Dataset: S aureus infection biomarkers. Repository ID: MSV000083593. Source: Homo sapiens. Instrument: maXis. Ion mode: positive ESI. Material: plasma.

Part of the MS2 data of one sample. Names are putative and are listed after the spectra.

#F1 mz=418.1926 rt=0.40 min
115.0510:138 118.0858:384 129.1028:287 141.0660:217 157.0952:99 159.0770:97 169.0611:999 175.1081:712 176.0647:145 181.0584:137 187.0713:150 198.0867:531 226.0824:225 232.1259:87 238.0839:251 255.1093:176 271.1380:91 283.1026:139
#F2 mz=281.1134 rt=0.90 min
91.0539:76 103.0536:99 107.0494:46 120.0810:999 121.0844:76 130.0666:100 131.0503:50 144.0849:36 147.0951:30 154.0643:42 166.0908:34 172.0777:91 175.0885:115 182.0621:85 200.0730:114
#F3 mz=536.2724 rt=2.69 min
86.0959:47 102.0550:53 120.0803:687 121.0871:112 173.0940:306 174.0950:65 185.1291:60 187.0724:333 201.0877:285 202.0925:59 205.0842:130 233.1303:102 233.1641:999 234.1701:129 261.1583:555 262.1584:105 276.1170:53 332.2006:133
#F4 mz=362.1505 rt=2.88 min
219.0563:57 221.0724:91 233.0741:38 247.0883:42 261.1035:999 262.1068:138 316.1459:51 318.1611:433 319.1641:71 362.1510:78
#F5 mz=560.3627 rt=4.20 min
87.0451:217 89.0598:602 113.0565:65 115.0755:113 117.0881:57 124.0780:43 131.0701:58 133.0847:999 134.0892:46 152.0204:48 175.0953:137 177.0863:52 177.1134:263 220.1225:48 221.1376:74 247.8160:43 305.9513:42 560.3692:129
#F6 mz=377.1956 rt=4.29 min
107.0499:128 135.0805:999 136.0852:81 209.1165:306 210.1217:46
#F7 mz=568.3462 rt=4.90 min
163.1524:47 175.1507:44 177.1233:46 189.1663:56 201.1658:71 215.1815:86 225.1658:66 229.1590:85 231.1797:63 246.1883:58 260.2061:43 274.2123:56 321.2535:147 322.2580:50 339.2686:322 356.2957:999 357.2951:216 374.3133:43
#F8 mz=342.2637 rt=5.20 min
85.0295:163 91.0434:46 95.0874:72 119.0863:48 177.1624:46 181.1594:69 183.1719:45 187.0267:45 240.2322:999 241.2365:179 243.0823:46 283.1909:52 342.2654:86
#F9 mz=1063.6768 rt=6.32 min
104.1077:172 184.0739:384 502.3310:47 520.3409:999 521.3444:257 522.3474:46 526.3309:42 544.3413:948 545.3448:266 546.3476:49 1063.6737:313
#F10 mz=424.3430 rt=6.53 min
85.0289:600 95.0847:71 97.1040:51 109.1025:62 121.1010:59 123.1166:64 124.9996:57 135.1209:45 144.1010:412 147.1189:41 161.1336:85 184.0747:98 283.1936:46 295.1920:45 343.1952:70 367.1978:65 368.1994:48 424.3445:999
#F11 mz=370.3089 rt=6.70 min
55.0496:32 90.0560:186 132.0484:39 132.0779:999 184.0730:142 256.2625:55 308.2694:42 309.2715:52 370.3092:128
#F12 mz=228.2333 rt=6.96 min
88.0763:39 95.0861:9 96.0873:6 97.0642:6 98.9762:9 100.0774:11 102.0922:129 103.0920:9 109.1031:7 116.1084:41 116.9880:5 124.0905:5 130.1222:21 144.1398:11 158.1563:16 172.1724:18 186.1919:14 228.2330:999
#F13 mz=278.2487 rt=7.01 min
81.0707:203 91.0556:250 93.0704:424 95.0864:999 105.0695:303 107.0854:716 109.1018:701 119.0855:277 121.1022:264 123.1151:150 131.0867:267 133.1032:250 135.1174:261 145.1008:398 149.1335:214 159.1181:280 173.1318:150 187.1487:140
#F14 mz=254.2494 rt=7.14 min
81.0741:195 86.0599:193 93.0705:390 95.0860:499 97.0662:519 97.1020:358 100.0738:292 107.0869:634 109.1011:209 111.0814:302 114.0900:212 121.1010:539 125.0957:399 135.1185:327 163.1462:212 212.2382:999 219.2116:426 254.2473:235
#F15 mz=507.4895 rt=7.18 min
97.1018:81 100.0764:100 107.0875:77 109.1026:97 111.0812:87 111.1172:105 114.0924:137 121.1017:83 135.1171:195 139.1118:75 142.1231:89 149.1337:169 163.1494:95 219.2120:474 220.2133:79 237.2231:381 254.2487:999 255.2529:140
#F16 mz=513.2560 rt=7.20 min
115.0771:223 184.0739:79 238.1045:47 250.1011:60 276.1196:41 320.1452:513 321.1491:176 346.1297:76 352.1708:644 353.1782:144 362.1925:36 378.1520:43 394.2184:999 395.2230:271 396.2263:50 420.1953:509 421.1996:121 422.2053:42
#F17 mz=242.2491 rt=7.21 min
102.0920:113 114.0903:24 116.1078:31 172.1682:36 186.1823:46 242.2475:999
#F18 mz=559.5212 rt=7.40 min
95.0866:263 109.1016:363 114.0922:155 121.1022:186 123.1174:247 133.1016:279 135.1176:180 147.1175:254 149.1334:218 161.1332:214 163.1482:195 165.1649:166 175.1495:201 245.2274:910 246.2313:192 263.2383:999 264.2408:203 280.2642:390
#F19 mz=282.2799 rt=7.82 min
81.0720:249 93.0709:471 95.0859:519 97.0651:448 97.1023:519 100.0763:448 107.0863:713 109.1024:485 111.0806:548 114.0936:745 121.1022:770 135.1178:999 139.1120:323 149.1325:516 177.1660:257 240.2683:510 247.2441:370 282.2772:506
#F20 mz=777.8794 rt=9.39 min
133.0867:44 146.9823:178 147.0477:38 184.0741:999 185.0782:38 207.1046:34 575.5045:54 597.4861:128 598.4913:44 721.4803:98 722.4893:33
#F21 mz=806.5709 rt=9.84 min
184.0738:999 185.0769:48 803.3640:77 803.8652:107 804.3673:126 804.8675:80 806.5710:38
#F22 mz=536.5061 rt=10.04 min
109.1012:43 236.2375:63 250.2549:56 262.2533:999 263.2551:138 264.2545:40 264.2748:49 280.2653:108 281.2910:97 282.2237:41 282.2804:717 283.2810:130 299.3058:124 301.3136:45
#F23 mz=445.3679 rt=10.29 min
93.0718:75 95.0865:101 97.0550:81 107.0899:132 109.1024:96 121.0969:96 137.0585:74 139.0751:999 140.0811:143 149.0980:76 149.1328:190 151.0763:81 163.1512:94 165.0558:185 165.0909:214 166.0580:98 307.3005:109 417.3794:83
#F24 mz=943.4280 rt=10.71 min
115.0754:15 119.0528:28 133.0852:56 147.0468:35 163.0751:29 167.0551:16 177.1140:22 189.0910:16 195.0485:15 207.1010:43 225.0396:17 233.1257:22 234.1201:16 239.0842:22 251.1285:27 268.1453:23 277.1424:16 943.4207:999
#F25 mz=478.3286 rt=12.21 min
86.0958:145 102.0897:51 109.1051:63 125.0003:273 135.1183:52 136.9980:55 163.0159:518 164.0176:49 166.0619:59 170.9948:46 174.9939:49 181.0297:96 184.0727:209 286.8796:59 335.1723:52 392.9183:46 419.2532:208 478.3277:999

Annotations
F1 (418.1926): Likely formula C16H27N5O8 ([M+H]+, ion C16H28N5O8+). Class: Polypeptides. (p = 0.98).
Annotated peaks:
- 115.0510 C4H7N2O2+
- 118.0858 C5H12NO2+
- 129.1028 C6H13N2O+
- 141.0660 C6H9N2O2+
- 159.0770 C6H11N2O3+
- 169.0611 C7H9N2O3+
- 175.1081 C7H15N2O3+
- 187.0713 C7H11N2O4+
- 198.0867 C8H12N3O3+
- 226.0824 C9H12N3O4+ loss of C7H16N2O4
- 238.0839 C10H12N3O4+ loss of C6H16N2O4
- 271.1380 C10H23O8+ loss of C6H5N5
- 283.1026 C11H15N4O5+ loss of C5H13NO3
Structure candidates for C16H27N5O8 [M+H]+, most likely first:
- CC(C)C(NC(=O)CNC(=O)CNC(=O)CNC(=O)C(N)CCC(=O)O)C(=O)O (in silico), p=0.22
- none of these, p=0.78
F2 (281.1134): Tentative: Asp-Phe (C13H16N2O5, [M+H]+), NC(CC(=O)O)C(=O)NC(Cc1ccccc1)C(=O)O, or a close isomer.
Annotated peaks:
- 91.0539 C7H7+ loss of C6H10N2O5
- 103.0536 C8H7+ loss of C5H10N2O5
- 107.0494 C7H7O+ loss of C6H10N2O4
- 120.0810 C8H10N+ loss of C5H7NO5
- 130.0666 C9H8N+ loss of C4H9NO5
- 131.0503 C9H7O+ loss of C4H10N2O4
- 172.0777 C11H10NO+ loss of C2H7NO4
- 175.0885 C10H11N2O+ loss of C3H6O4
- 182.0621 C12H8NO+ loss of CH9NO4
- 200.0730 C12H10NO2+ loss of CH7NO3
F3 (536.2724): Likely formula C25H37N5O8 ([M+H]+, ion C25H38N5O8+). Class: Polypeptides. (p = 0.98).
Annotated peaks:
- 86.0959 C5H12N+
- 102.0550 C4H8NO2+
- 120.0803 C8H10N+
- 121.0871 C5H13O3+
- 173.0940 C7H13N2O3+
- 185.1291 C9H17N2O2+
- 187.0724 C7H11N2O4+
- 201.0877 C8H13N2O4+
- 205.0842 C7H13N2O5+
- 233.1303 C13H17N2O2+
- 262.1584 C19H20N+
F4 (362.1505): Levofloxacin, C18H20FN3O4, [M+H]+, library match (level 2). SMILES CC1COc2c(N3CCN(C)CC3)c(F)cc3c(=O)c(C(=O)O)cn1c23. (Organoheterocyclic compounds / Quinolines and derivatives).
Annotated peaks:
- 219.0563 C11H8FN2O2+ loss of C7H13NO2
- 221.0724 C11H10FN2O2+ loss of C7H11NO2
- 233.0741 C12H10FN2O2+ loss of C6H11NO2
- 316.1459 C17H19FN3O2+ loss of CH2O2
- 318.1611 C17H21FN3O2+ loss of CO2
- 362.1510 precursor
F5 (560.3627): Likely formula C25H50O12 ([M+NH4]+, ion C25H54NO12+). Class: Organooxygen compounds.
Annotated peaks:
- 87.0451 C4H7O2+
- 89.0598 C4H9O2+
- 115.0755 C6H11O2+
- 131.0701 C6H11O3+
- 133.0847 C6H13O3+
- 152.0204 C3H6NO6+
- 175.0953 C8H15O4+
- 177.1134 C8H17O4+
- 221.1376 C10H21O5+
- 560.3692 precursor
Structure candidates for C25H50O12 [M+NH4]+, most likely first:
- C=CCOCCOCCOCCOCCOCCOCCOCCOCCOCCOCCOCCO, p=0.44
- CC(C)(C)OC(=O)CCOCCOCCOCCOCCOCCOCCOCCOCCOCCO, p=0.05
- C=C(C)OCCOCCOCCOCCOCCOCCOCCOCCOCCOCCOCCO (in silico), p=0.03
- none of these, p=0.48
F6 (377.1956): [M+H]+, C21H28O6, C(C)(C)(c1ccc(OCC(O)CO)cc1)c1ccc(OCC(O)CO)cc1, Bisphenol A bis(2,3-dihydroxypropyl) ether [level 2].
Annotated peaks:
- 107.0499 C7H7O+
- 135.0805 C9H11O+
- 209.1165 C12H17O3+ from *C(C)(C)c1ccc(OCC(O)CO)cc1
F7 (568.3462): Likely formula C30H49NO9 ([M+H]+, ion C30H50NO9+).
Annotated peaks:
- 201.1658 C15H21+
- 215.1815 C16H23+
- 225.1658 C17H21+
- 229.1590 C16H21O+
- 246.1883 C16H24NO+
- 339.2686 C24H35O+
- 356.2957 C24H38NO+
Structure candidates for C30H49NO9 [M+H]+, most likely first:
- CC(CCC(N)=O)C1CCC2C3CCC4CC(OC5OC(C(=O)O)C(O)C(O)C5O)CCC4(C)C3CC(O)C12C (in silico), p=0.20
- none of these, p=0.80
F8 (342.2637): The ion is C19H36NO4+. Class: Fatty Acyls. (p = 1.00).
Annotated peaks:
- 85.0295 C4H5O2+
- 95.0874 C7H11+
- 119.0863 C9H11+
- 177.1624 C13H21+ loss of C6H15NO4
- 181.1594 C12H21O+ loss of C7H15NO3
- 240.2322 C15H30NO+ loss of C4H6O3
- 283.1909 C16H27O4+ loss of C3H9N
- 342.2654 precursor
F9 (1063.6768): Unassigned.
F10 (424.3430): The ion is C25H46NO4+. Class: Fatty Acyls. (p = 0.97).
Annotated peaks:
- 85.0289 C4H5O2+
- 95.0847 C7H11+
- 109.1025 C8H13+
- 121.1010 C9H13+
- 123.1166 C9H15+
- 144.1010 C7H14NO2+
- 161.1336 C12H17+
- 283.1936 C16H27O4+ loss of C9H19N
- 295.1920 C17H27O4+ loss of C8H19N
- 424.3445 precursor
F11 (370.3089): Likely formula C20H39N3O3 ([M+H]+, ion C20H40N3O3+). Class: Carboxylic acids and derivatives.
Annotated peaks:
- 90.0560 C3H8NO2+
- 132.0779 C4H10N3O2+
- 256.2625 C16H34NO+ loss of C4H6N2O2
- 308.2694 C18H34N3O+ loss of C2H6O2
- 370.3092 precursor
F12 (228.2333): Likely formula C14H29NO ([M+H]+, ion C14H30NO+).
Annotated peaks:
- 88.0763 C4H10NO+ loss of C10H20
- 95.0861 C7H11+ loss of C7H19NO
- 97.0642 C6H9O+ loss of C8H21N
- 100.0774 C5H10NO+ loss of C9H20
- 102.0922 C5H12NO+ loss of C9H18
- 116.1084 C6H14NO+ loss of C8H16
- 130.1222 C7H16NO+ loss of C7H14
- 144.1398 C8H18NO+ loss of C6H12
- 228.2330 precursor
Structure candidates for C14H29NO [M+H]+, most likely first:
- Tetradecanamide, CCCCCCCCCCCCCC(N)=O, p=0.30
- NN-Dimethyllauramide, CCCCCCCCCCCC(=O)N(C)C, p=0.09
- none of these, p=0.61
F13 (278.2487): The ion is C18H32NO+. (p = 0.99).
Annotated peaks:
- 81.0707 C6H9+ loss of C12H23NO
- 91.0556 C7H7+ loss of C11H25NO
- 93.0704 C7H9+ loss of C11H23NO
- 95.0864 C7H11+ loss of C11H21NO
- 105.0695 C8H9+ loss of C10H23NO
- 107.0854 C8H11+ loss of C10H21NO
- 109.1018 C8H13+ loss of C10H19NO
- 119.0855 C9H11+ loss of C9H21NO
- 121.1022 C9H13+ loss of C9H19NO
- 131.0867 C10H11+ loss of C8H21NO
- 135.1174 C10H15+ loss of C8H17NO
- 145.1008 C11H13+ loss of C7H19NO
- 149.1335 C11H17+ loss of C7H15NO
F14 (254.2494): The ion is C16H32NO+.
Annotated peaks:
- 86.0599 C4H8NO+ loss of C12H24
- 93.0705 C7H9+ loss of C9H23NO
- 95.0860 C7H11+ loss of C9H21NO
- 97.0662 C6H9O+ loss of C10H23N
- 97.1020 C7H13+ loss of C9H19NO
- 107.0869 C8H11+ loss of C8H21NO
- 109.1011 C8H13+ loss of C8H19NO
- 111.0814 C7H11O+ loss of C9H21N
- 114.0900 C6H12NO+ loss of C10H20
- 121.1010 C9H13+ loss of C7H19NO
- 125.0957 C8H13O+ loss of C8H19N
- 135.1185 C10H15+ loss of C6H17NO
- 212.2382 C14H30N+ loss of C2H2O
- 219.2116 C16H27+ loss of H2O + NH3
- 254.2473 precursor
F15 (507.4895): The ion is C32H63N2O2+. (p = 0.91).
Annotated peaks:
- 97.1018 C7H13+
- 100.0764 C5H10NO+
- 109.1026 C8H13+
- 111.0812 C7H11O+
- 111.1172 C8H15+
- 114.0924 C6H12NO+
- 121.1017 C9H13+
- 135.1171 C10H15+
- 139.1118 C9H15O+
- 142.1231 C8H16NO+
- 149.1337 C11H17+
- 163.1494 C12H19+
- 219.2120 C16H27+
- 237.2231 C16H29O+
- 254.2487 C16H32NO+
F16 (513.2560): Likely formula C32H33FN2O3 ([M+H]+, ion C32H34FN2O3+). Class: Pyrroles.
Annotated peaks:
- 115.0771 C6H11O2+
- 238.1045 C16H13FN+
- 276.1196 C19H15FN+
Structure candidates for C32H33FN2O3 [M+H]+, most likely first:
- COC(=O)CCCCn1c(-c2ccc(F)cc2)c(-c2ccccc2)c(C(=O)Nc2ccccc2)c1C(C)C (in silico), p=0.22
- none of these, p=0.78
F17 (242.2491): Likely formula C15H31NO ([M+H]+, ion C15H32NO+).
Annotated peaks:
- 102.0920 C5H12NO+ loss of C10H20
- 114.0903 C6H12NO+ loss of C9H20
- 116.1078 C6H14NO+ loss of C9H18
- 242.2475 precursor
Structure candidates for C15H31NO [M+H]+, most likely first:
- 8-methyl-N-pentylnonanamide, CCCCCNC(=O)CCCCCCC(C)C, p=0.20
- N-pentyldecanamide, CCCCCCCCCC(=O)NCCCCC, p=0.10
- N-tridecylacetamide, CCCCCCCCCCCCCNC(C)=O, p=0.10
- none of these, p=0.60
F18 (559.5212): The ion is C36H67N2O2+. (p = 0.90).
Annotated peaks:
- 95.0866 C7H11+
- 109.1016 C8H13+
- 114.0922 C6H12NO+
- 121.1022 C9H13+
- 123.1174 C9H15+
- 133.1016 C10H13+
- 135.1176 C10H15+
- 147.1175 C11H15+
- 149.1334 C11H17+
- 161.1332 C12H17+
- 163.1482 C12H19+
- 165.1649 C12H21+
- 175.1495 C13H19+
- 245.2274 C18H29+
- 263.2383 C18H31O+
- 280.2642 C18H34NO+
F19 (282.2799): The ion is C18H36NO+. Class: Fatty Acyls.
Annotated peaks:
- 93.0709 C7H9+ loss of C11H27NO
- 95.0859 C7H11+ loss of C11H25NO
- 97.0651 C6H9O+ loss of C12H27N
- 97.1023 C7H13+ loss of C11H23NO
- 100.0763 C5H10NO+ loss of C13H26
- 107.0863 C8H11+ loss of C10H25NO
- 109.1024 C8H13+ loss of C10H23NO
- 111.0806 C7H11O+ loss of C11H25N
- 121.1022 C9H13+ loss of C9H23NO
- 135.1178 C10H15+ loss of C8H21NO
- 139.1120 C9H15O+ loss of C9H21N
- 149.1325 C11H17+ loss of C7H19NO
- 240.2683 C16H34N+ loss of C2H2O
- 247.2441 C18H31+ loss of H2O + NH3
- 282.2772 precursor
F20 (777.8794): No confident match or formula.
F21 (806.5709): phosphatidylcholine; PC 38:6; C46H80NO8P; [M+H]+.
Annotated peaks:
- 184.0738 C5H15NO4P+
- 806.5710 precursor
F22 (536.5061): Likely formula C34H65NO3 ([M+H]+, ion C34H66NO3+). Class: Sphingolipids.
Annotated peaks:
- 109.1012 C8H13+
- 236.2375 C16H30N+
- 250.2549 C17H32N+
- 262.2533 C18H32N+
- 280.2653 C18H34NO+
- 282.2804 C18H36NO+
- 301.3136 C19H41O2+
F23 (445.3679): The ion is C29H49O3+. (p = 0.99).
Annotated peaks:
- 95.0865 C7H11+
- 109.1024 C8H13+
- 137.0585 C8H9O2+
- 139.0751 C8H11O2+
- 149.0980 C10H13O+
- 149.1328 C11H17+
- 151.0763 C9H11O2+
- 165.0558 C9H9O3+
- 165.0909 C10H13O2+
- 307.3005 C21H39O+ loss of C8H10O2
F24 (943.4280): Unassigned.
F25 (478.3286): The ion is C24H49NO6P+. Class: Glycerophospholipids. (p = 0.94).
Annotated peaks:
- 86.0958 C5H12N+
- 125.0003 C2H6O4P+
- 135.1183 C10H15+
- 163.0159 C5H8O4P+
- 166.0619 C5H13NO3P+
- 184.0727 C5H15NO4P+
- 419.2532 C21H40O6P+ loss of C3H9N
- 478.3277 precursor
